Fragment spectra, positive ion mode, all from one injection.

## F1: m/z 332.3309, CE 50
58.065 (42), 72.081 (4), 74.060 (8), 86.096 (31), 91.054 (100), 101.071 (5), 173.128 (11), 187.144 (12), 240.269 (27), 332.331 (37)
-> Benzyl-dimethyl-tetradecylammonium, CCCCCCCCCCCCCC[N+](C)(C)Cc1ccccc1 or a close isomer (C23H42N, [M]+). Likely class: Benzene and substituted derivatives. Retention time: 3.8 min.
Ranked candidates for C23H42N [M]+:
  Benzyl-dimethyl-tetradecylammonium, CCCCCCCCCCCCCC[N+](C)(C)Cc1ccccc1: 0.91
  other: 0.09
Peak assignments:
  332.331: precursor
  240.269: C16H34N+ (loss of C7H8)
  91.054: C7H7+
  86.096: C5H12N+
  72.081: C4H10N+
  58.065: C3H8N+

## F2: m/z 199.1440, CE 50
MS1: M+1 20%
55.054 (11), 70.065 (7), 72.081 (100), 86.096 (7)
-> Ion formula C10H19N2O2+; adduct and structure open. Retention time: 3.8 min.
Peak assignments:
  86.096: C5H12N+
  72.081: C4H10N+
  70.065: C4H8N+
  55.054: C4H7+

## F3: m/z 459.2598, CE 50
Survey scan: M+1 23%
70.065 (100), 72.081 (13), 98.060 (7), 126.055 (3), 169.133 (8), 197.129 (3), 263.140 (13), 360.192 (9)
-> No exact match. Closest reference: Val-pro-pro, CC(C)C(N)C(=O)N1CCCC1C(=O)N1CCCC1C(=O)O ([M+H]+ 312.1918), shifted by +147.0684 (+C9H9NO). 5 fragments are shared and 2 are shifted. That gives C24H34N4O5 ([M+H]+). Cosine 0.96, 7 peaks. Retention time: 3.8 min.
Peak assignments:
  360.192: C19H26N3O4+ (loss of C5H9NO)
  263.140: C14H19N2O3+
  169.133: C9H17N2O+
  98.060: C5H8NO+
  72.081: C4H10N+
  70.065: C4H8N+

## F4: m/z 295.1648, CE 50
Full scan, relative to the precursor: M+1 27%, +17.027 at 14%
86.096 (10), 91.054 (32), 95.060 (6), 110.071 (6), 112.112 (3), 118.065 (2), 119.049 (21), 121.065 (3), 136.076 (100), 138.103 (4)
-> Level 3: C15H22N2O4 | [M+H]+ | H-Tyr-Ile-OH or isomer | CCC(C)C(NC(=O)C(N)Cc1ccc(O)cc1)C(=O)O Could also be H-Tyr-Leu-OH (CC(C)CC(NC(=O)C(N)Cc1ccc(O)cc1)C(=O)O). Compound class: Carboxylic acids and derivatives. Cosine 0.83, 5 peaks. Retention time: 3.8 min.
Peak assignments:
  136.076: C8H10NO+
  121.065: C8H9O+
  119.049: C8H7O+
  91.054: C7H7+
  86.096: C5H12N+

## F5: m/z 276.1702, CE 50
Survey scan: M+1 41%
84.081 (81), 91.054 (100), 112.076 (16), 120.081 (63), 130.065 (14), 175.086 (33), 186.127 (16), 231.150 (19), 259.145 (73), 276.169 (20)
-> Unassigned. Retention time: 3.8 min.

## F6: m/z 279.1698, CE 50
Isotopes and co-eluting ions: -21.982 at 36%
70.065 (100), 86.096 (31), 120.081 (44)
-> C15H23N2O3+; most likely C15H22N2O3 as [M+H]+. No structure assigned. Likely class: Carboxylic acids and derivatives. Retention time: 3.8 min.
Ranked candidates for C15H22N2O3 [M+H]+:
  H-Leu-Phe-OH, CC(C)CC(N)C(=O)NC(Cc1ccccc1)C(=O)O: 0.06
  H-Ile-Phe, CCC(C)C(N)C(=O)NC(Cc1ccccc1)C(=O)O: 0.05
  Phenylalanylisoleucine, CCC(C)C(NC(=O)C(N)Cc1ccccc1)C(=O)O: 0.05
  H-Phe-Leu-OH, CC(C)CC(NC(=O)C(N)Cc1ccccc1)C(=O)O: 0.04
  other: 0.80
Peak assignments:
  120.081: C8H10N+
  86.096: C5H12N+
  70.065: C4H8N+

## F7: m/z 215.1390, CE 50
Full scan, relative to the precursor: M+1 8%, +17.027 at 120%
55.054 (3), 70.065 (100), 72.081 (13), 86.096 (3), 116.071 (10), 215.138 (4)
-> Neutral formula C10H18N2O3 ([M+H]+); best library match H-Pro-Val-OH, SMILES CC(C)C(NC(=O)C1CCCN1)C(=O)O. Regioisomers cannot be ruled out by MS2. Belongs to Organic acids and derivatives > Carboxylic acids and derivatives. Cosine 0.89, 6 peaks. Retention time: 3.8 min.
Peak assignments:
  215.138: precursor
  116.071: C5H10NO2+ from *NC(C(=O)O)C(C)C
  86.096: C5H12N+
  72.081: C4H10N+ valine immonium
  70.065: C4H8N+ pyrrolinium (proline/pyrrolidine immonium)
  55.054: C4H7+

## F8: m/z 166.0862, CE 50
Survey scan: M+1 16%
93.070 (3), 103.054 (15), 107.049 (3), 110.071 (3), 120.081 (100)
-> C9H11NO2, seen as [M+H]+. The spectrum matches Phenylalanine, NC(Cc1ccccc1)C(=O)O (MSI level 2). (Carboxylic acids and derivatives). Retention time: 3.8 min.
Peak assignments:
  120.081: C8H10N+ (loss of CH2O2)
  107.049: C7H7O+ (loss of C2H5NO)
  103.054: C8H7+ (loss of CH5NO2)
  93.070: C7H9+ (loss of C2H3NO2)

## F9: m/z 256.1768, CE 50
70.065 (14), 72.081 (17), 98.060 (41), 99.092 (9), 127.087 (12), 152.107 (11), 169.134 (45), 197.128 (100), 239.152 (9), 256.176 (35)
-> C11H22N5O2+; most likely C11H21N5O2 as [M+H]+. No structure assigned. Likely class: Carboxylic acids and derivatives. Retention time: 3.8 min.
Ranked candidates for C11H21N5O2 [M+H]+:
  CC(C)C1NC(=O)C(CCCNC(=N)N)NC1=O (in silico): 0.20
  other: 0.80
Peak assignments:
  256.176: precursor
  197.128: C10H17N2O2+ (loss of CH5N3)
  169.134: C9H17N2O+ (loss of C2H5N3O)
  152.107: C9H14NO+
  127.087: C6H11N2O+
  99.092: C5H11N2+
  98.060: C5H8NO+
  72.081: C4H10N+
  70.065: C4H8N+

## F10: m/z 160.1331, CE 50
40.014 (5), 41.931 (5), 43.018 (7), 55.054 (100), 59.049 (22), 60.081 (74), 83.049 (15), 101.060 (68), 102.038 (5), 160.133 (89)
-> Ion formula C8H18NO2+; adduct and structure open. Retention time: 3.8 min.
Peak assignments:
  160.133: precursor
  101.060: C5H9O2+ (loss of C3H9N)
  83.049: C5H7O+ (loss of C3H11NO)
  60.081: C3H10N+
  59.049: C3H7O+
  55.054: C4H7+
  43.018: C2H3O+

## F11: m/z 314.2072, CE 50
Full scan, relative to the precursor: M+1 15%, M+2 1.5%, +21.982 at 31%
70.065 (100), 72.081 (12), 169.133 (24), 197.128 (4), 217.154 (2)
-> Ion formula C15H28N3O4+; adduct and structure open. Retention time: 3.8 min.
Peak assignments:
  169.133: C9H17N2O+
  72.081: C4H10N+
  70.065: C4H8N+

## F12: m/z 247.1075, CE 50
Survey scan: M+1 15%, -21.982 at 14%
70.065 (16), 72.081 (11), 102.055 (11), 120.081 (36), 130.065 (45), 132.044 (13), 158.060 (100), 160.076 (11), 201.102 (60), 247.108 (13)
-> C13H15N2O3+; most likely C13H14N2O3 as [M+H]+. No structure assigned. Likely class: Carboxylic acids and derivatives. Retention time: 3.8 min.
Ranked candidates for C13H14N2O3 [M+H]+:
  CC1NC(C(=O)O)CC12C(=O)Nc1ccccc12 (in silico): 0.10
  CC1NC(C)C2(OC1=O)C(=O)Nc1ccccc12 (in silico): 0.03
  other: 0.87
Peak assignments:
  247.108: precursor
  201.102: C12H13N2O+ (loss of CH2O2)
  160.076: C10H10NO+ (loss of C3H5NO2)
  158.060: C10H8NO+ (loss of C3H7NO2)
  132.044: C8H6NO+
  130.065: C9H8N+
  120.081: C8H10N+
  102.055: C4H8NO2+
  72.081: C4H10N+
  70.065: C4H8N+

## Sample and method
Organism: Escherichia coli
Acquired on: Thermo Orbitrap Exploris 240
Material: culture supernatant
Strain: clinical isolate
Time: 0 h
Dose: 4x MIC
Project: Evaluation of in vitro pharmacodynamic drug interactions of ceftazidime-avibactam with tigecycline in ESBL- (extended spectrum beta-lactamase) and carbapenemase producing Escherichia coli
